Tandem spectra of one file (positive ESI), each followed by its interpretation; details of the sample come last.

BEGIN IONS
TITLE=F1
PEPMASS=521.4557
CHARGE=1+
521.4570 100 C33H61O4+ (precursor)
95.0856 53 C7H11+
81.0701 46 C6H9+
109.1013 30 C8H13+
83.0857 25 C6H11+
121.1013 23 C9H13+
97.1014 19 C7H13+
123.1168 17 C9H15+
135.1169 16 C10H15+
85.1013 15 C6H13+
93.0701 14 C7H9+
211.2059 13 C14H27O+
111.1169 10 C8H15+
237.2213 10 C16H29O+
89.0420 10
79.0544 9 C6H7+
107.0857 9 C8H11+
219.2114 4 C16H27+
149.1327 4 C11H17+
137.1328 4 C10H17+
124.9999 3
447.3484 2
107.0529 2
448.3483 2
252.2444 2
172.8744 2
END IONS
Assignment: Ion C33H61O4+, likely [M+H-H2O]+ of C33H62O5; structure open. Class: Glycerolipids. Elutes at 5.6 min.

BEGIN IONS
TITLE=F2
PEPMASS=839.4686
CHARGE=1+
667.4557 100
195.0031 39 C3H9NaO6P+
839.4706 19 C42H73NaO13P+ (precursor)
184.0742 17 C9H12O4+•
415.2477 13 C25H35O5+
139.0157 13
89.0421 11
649.4465 9
187.0189 8
201.0343 7
125.0003 3
91.0544 3
311.2568 3
81.0702 3
375.2142 3
86.0964 3
93.0696 3
95.0856 2
98.9845 2
557.3456 2
119.0862 2
END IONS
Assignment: Ion C42H73NaO13P+, likely [M+Na]+ of C42H73O13P; structure open. Class: Glycerophospholipids. Elutes at 5.7 min.
Ranked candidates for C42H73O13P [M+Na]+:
  CCCCCCC=CCCCCCCCC(=O)OC(COC(=O)CCCC=CCC1C(O)CC(=O)C1C=CC(O)CCCCC)COP(=O)(O)OCC(O)CO (12%)
  CCCCCCC=CCCCCCCCC(=O)OCC(COP(=O)(O)OCC(O)CO)OC(=O)CCCC=CCC1C(O)CC(=O)C1C=CC(O)CCCCC (10%)
  none of these (78%)

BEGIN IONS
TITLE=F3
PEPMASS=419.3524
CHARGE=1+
365.3211 100 C27H41+ (loss of 3 H2O)
383.3316 61 C27H43O+ (loss of 2 H2O)
159.1175 36 C12H15+
95.0856 30 C7H11+
173.1328 21 C13H17+
157.1018 21 C12H13+
109.1015 18 C8H13+
145.1017 11 C11H13+
147.1172 10 C11H15+
105.0702 10 C8H9+
253.1947 9
175.1116 8 C12H15O+
171.1175 8 C13H15+
185.1329 8 C14H17+
107.0857 8 C8H11+
135.1174 8 C10H15+
117.0694 7 C9H9+
93.0700 7 C7H9+
131.0857 7 C10H11+
163.1124 7 C11H15O+
123.1179 7 C9H15+
81.0703 7 C6H9+
211.1477 6 C16H19+
193.1962 6 C14H25+
374.3614 6
183.1161 6 C14H15+
402.3536 5
193.8704 5
END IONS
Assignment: Ion C27H47O3+, likely [M+H]+ of C27H46O3; structure open. Class: Steroids and steroid derivatives. Elutes at 6.9 min.

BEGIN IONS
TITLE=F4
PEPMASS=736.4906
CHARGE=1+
595.4733 100 C39H63O4+ (loss of C2H8NO4P)
311.2577 67 C19H35O3+
81.0702 32 C6H9+
547.4734 31 C35H63O4+ (loss of C6H8NO4P)
95.0857 29 C7H11+
93.0701 20 C7H9+
121.1013 20 C9H13+
135.1171 19 C10H15+
79.0545 17 C6H7+
83.0858 16 C6H11+
109.1013 13 C8H13+
107.0859 13 C8H11+
91.0544 12 C7H7+
184.0742 12 C5H15NO4P+
97.1014 11 C7H13+
117.0699 11 C9H9+
131.0859 10 C10H11+
105.0701 10 C8H9+
119.0858 10 C9H11+
280.2651 8
145.1023 8 C11H13+
123.1170 5 C9H15+
521.4570 5 C33H61O4+
137.1333 5 C10H17+
237.2208 5 C16H29O+
447.3446 4
133.1011 4
157.1013 4
END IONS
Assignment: Ion formula C41H71NO8P+; adduct and structure open. Class: Glycerophospholipids. Elutes at 6.0 min.

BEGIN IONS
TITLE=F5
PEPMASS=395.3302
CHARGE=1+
395.3311 100 C28H43O+ (precursor)
377.3217 46 C28H41+ (loss of H2O)
95.0857 40 C7H11+
157.1017 36 C12H13+
159.1172 35 C12H15+
109.1012 35 C8H13+
145.1013 28 C11H13+
123.1169 23 C9H15+
81.0701 23 C6H9+
175.1120 23 C12H15O+
147.1169 21 C11H15+
121.1013 20 C9H13+
173.1328 19 C13H17+
107.0857 19 C8H11+
135.1169 19 C10H15+
133.1016 19 C10H13+
149.1325 18 C11H17+
171.1165 18 C13H15+
105.0700 17 C8H9+
185.1326 15 C14H17+
161.1325 15 C12H17+
199.1482 15 C15H19+ (loss of C13H24O)
119.0854 13 C9H11+
93.0700 13 C7H9+
83.0858 11 C6H11+
137.1327 11 C10H17+
131.0857 11 C10H11+
189.1281 11 C13H17O+
END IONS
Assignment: Ion formula C28H43O+; adduct and structure open. Class: Steroids and steroid derivatives. Elutes at 6.0 min.

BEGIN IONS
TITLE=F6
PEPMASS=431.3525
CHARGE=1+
377.3214 100 C28H41+ (loss of 3 H2O)
395.3313 85 C28H43O+ (loss of 2 H2O)
159.1170 64 C12H15+
95.0856 61 C7H11+
157.1015 59 C12H13+
109.1013 52 C8H13+
81.0701 47 C6H9+
145.1016 41 C11H13+
123.1169 40 C9H15+
173.1327 35 C13H17+
107.0856 34 C8H11+
121.1016 32 C9H13+
149.1328 30 C11H17+
171.1167 30 C13H15+
147.1170 29 C11H15+
199.1479 28 C15H19+
131.0858 28 C10H11+
135.1168 27 C10H15+
161.1323 26 C12H17+
185.1325 24 C14H17+
133.1011 22 C10H13+
105.0701 22 C8H9+
93.0700 21 C7H9+
119.0858 20 C9H11+
143.0855 19 C11H11+
163.1485 19
225.1636 18
175.1484 17
END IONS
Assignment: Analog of cholestan-6-oxo-3,5-diol (LMST01010126) (CC(C)CCCC(C)C1CCC2C3CC(=O)C4(O)CC(O)CCC4(C)C3CCC12C); mass difference +12.0000, +C. Likely C28H46O3, observed as [M+H]+. The scaffold is a hypothesis. Elutes at 6.0 min.

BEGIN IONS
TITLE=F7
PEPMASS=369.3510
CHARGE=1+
369.3510 100 C27H45+ (precursor)
147.1167 73 C11H15+
161.1326 53 C12H17+
95.0856 52 C7H11+
81.0702 44 C6H9+
135.1168 42 C10H15+
324.3267 40
109.1012 37 C8H13+
149.1327 27 C11H17+
175.1485 24 C13H19+ (loss of C14H26)
83.0857 21 C6H11+
107.0855 21 C8H11+
119.0858 20 C9H11+
133.1014 17 C10H13+
97.1012 17 C7H13+
203.1793 16 C15H23+ (loss of C12H22)
215.1798 16 C16H23+ (loss of C11H22)
93.0702 15 C7H9+
243.2103 13 C18H27+ (loss of C9H18)
233.2276 13 C17H29+ (loss of C10H16)
123.1168 10 C9H15+
121.1012 9 C9H13+
229.1954 9 C17H25+ (loss of C10H20)
105.0700 9 C8H9+
287.2735 8 C21H35+ (loss of C6H10)
189.1640 8 C14H21+ (loss of C13H24)
259.2406 8
217.1953 7 C16H25+ (loss of C11H20)
END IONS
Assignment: Ion formula C27H45+; adduct and structure open. Class: Steroids and steroid derivatives. Elutes at 6.2 min.

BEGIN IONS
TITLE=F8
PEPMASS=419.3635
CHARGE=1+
384.3269 100 C26H42NO+ (loss of H2O + NH3)
105.0700 59 C8H9+
131.0858 33 C10H11+
401.3527 27 C26H45N2O+ (loss of H2O)
117.0700 25 C9H9+
355.3016 9
145.1013 9 C11H13+
122.0967 5 C8H12N+
91.0542 3
419.3641 3 C26H47N2O2+ (precursor)
95.0856 3
187.1484 3
81.0702 3
157.1019 2
173.1326 2
201.1645 2
159.1178 2
143.0858 2
367.2971 2
END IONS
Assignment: Ion C26H47N2O2+, likely [M+H]+ of C26H46N2O2; structure open. Elutes at 5.5 min.

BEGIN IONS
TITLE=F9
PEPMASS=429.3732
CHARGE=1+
165.0913 100 C10H13O2+
429.3736 35 C29H49O2+ (precursor)
163.1120 18 C11H15O+
205.1228 10 C13H17O2+
191.1065 10 C12H15O2+
177.0911 10 C11H13O2+
149.0964 8 C10H13O+
219.1384 7 C14H19O2+
175.1118 6 C12H15O+
201.1276 4 C14H17O+
95.0858 4 C7H11+
81.0702 4
85.1013 4
109.1013 4
401.3411 4
187.1119 4
END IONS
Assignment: Ion formula C29H49O2+; adduct and structure open. Class: Prenol lipids. Elutes at 6.4 min.

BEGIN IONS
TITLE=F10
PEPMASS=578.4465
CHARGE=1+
320.2252 100 C16H34NO3S+
338.2358 68 C16H36NO4S+
124.0064 38 C2H6NO3S+
560.4365 19 C31H62NO5S+ (loss of H2O)
542.4236 13 C31H60NO4S+ (loss of 2 H2O)
238.2530 11 C16H32N+
95.0858 9 C7H11+
109.1013 8 C8H13+
81.0701 7 C6H9+
578.4465 6 C31H64NO6S+ (precursor)
83.0858 5 C6H11+
240.2321 3
97.1015 2
123.1165 2
END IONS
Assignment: Ion C31H64NO6S+, likely [M+H]+ of C31H63NO6S; structure open. Class: Fatty Acyls. Elutes at 5.5 min.
Ranked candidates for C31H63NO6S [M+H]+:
  CCCCCCCCCCCCCC(O)C(=O)NC(CS(=O)(=O)O)C(O)CCCCCCCCCCCCC (12%)
  CC(C)CCCCCCCCCCC(O)C(=O)NC(CS(=O)(=O)O)C(O)CCCCCCCCCCC(C)C (in silico) (8%)
  none of these (80%)

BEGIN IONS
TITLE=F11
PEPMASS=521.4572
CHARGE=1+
521.4572 100 C33H61O4+ (precursor)
95.0857 43 C7H11+
81.0702 41 C6H9+
109.1014 29 C8H13+
97.1012 29 C7H13+
121.1015 21 C9H13+
83.0857 19 C6H11+
85.1014 19 C6H13+
93.0700 17 C7H9+
123.1166 15 C9H15+
135.1171 14 C10H15+
111.1168 8 C8H15+
137.1319 7 C10H17+
211.2065 7 C14H27O+
79.0545 5 C6H7+
232.9288 5
107.0856 5 C8H11+
237.2223 4 C16H29O+
206.9294 4
447.3483 4
219.2130 4
107.9810 3
118.1556 3
END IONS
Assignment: Ion formula C33H61O4+; adduct and structure open. Class: Glycerolipids. Elutes at 8.1 min.

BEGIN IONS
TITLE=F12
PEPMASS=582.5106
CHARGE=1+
90.0551 100 C3H8NO2+
340.2849 40 C20H38NO3+
358.2960 16 C20H40NO4+
95.0856 7 C7H11+
280.2647 6 C18H34NO+
135.1172 4
121.1013 4
109.1014 3
81.0702 3
97.1016 3
149.1332 3
308.2596 2
251.2368 2
233.2259 2
282.2780 2
123.1165 2
END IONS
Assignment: Ion C35H68NO5+, likely [M+H]+ of C35H67NO5; structure open. Class: Carboxylic acids and derivatives. Elutes at 6.2 min.
Ranked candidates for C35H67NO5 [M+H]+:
  COC(=O)CNC(=O)CC(CCCCCCCCCCCC(C)C)OC(=O)CCCCCCCCCCCC(C)C (in silico) (20%)
  none of these (80%)

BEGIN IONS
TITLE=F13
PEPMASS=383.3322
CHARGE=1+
365.3208 100 C27H41+ (loss of H2O)
95.0857 98 C7H11+
157.1014 74 C12H13+
159.1172 63 C12H15+
145.1020 56 C11H13+
175.1122 47 C12H15O+
109.1014 44 C8H13+
147.1174 41 C11H15+
173.1325 39 C13H17+
81.0703 37 C6H9+
105.0701 32 C8H9+
107.0856 28 C8H11+
143.0858 27 C11H11+
131.0855 16 C10H11+
93.0699 16 C7H9+
123.1170 15 C9H15+
171.1171 15 C13H15+
119.0859 15 C9H11+
161.1324 15 C12H17+
133.1012 14 C10H13+
91.0544 13 C7H7+
253.1954 13 C19H25+ (loss of C8H18O)
211.1482 13 C16H19+ (loss of C11H24O)
185.1327 13 C14H17+ (loss of C13H26O)
183.1159 12
197.1331 12 C15H17+ (loss of C12H26O)
135.1175 12 C10H15+
83.0861 12 C6H11+
END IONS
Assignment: Ion formula C27H43O+; adduct and structure open. Class: Steroids and steroid derivatives. Elutes at 6.9 min.

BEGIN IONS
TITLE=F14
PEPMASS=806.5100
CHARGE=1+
184.0735 100 C9H12O4+•
311.2573 81
124.9999 52
187.0190 46
89.0420 36 C4H9S+
81.0701 32 C6H9+
285.2420 29 C17H33O3+
309.2420 24 C19H33O3+
95.0856 23 C7H11+
121.1014 16 C9H13+
86.0966 16 C5H12N+
545.4568 15 C35H61O4+
521.4570 15 C33H61O4+
546.4607 15
135.1172 13 C10H15+
93.0699 13 C7H9+
83.0858 12 C6H11+
237.2216 12 C16H29O+
109.1019 10 C8H13+
219.2117 7 C16H27+
97.1012 6 C7H13+
537.2727 6 C25H45O10S+
107.0857 5 C8H11+
511.2557 5
79.0546 5 C6H7+
217.1949 5 C16H25+
123.1170 5 C9H15+
137.1325 4 C10H17+
END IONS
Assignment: Level 4: C41H76NO12S+. Elutes at 5.6 min.

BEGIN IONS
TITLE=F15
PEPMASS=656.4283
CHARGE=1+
515.4100 100 C33H55O4+ (loss of C2H8NO4P)
91.0544 33 C7H7+
285.2423 28 C17H33O3+
105.0700 23 C8H9+
95.0856 17 C7H11+
133.1013 13 C10H13+
81.0701 11 C6H9+
294.2420 9
79.0544 9 C6H7+
109.1011 8 C8H13+
93.0699 7 C7H9+
85.1014 7 C6H13+
211.2062 6 C14H27O+
145.0611 6
237.2215 5 C16H29O+
123.1170 5 C9H15+
97.1013 4 C7H13+
131.0857 4 C10H11+
137.1327 4
83.0857 4
266.2477 4
274.2171 4
111.1171 2
117.0701 2
119.0858 2
106.0501 2
381.2767 2
END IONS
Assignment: PE 30:4, C35H62NO8P, [M+H]+; phosphatidylethanolamine by its class-specific fragments. Elutes at 6.0 min.

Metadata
Acquired on: Q-Exactive
This injection: run type: blank
Data set: Pseudonitzschia Metabolomes
Accession: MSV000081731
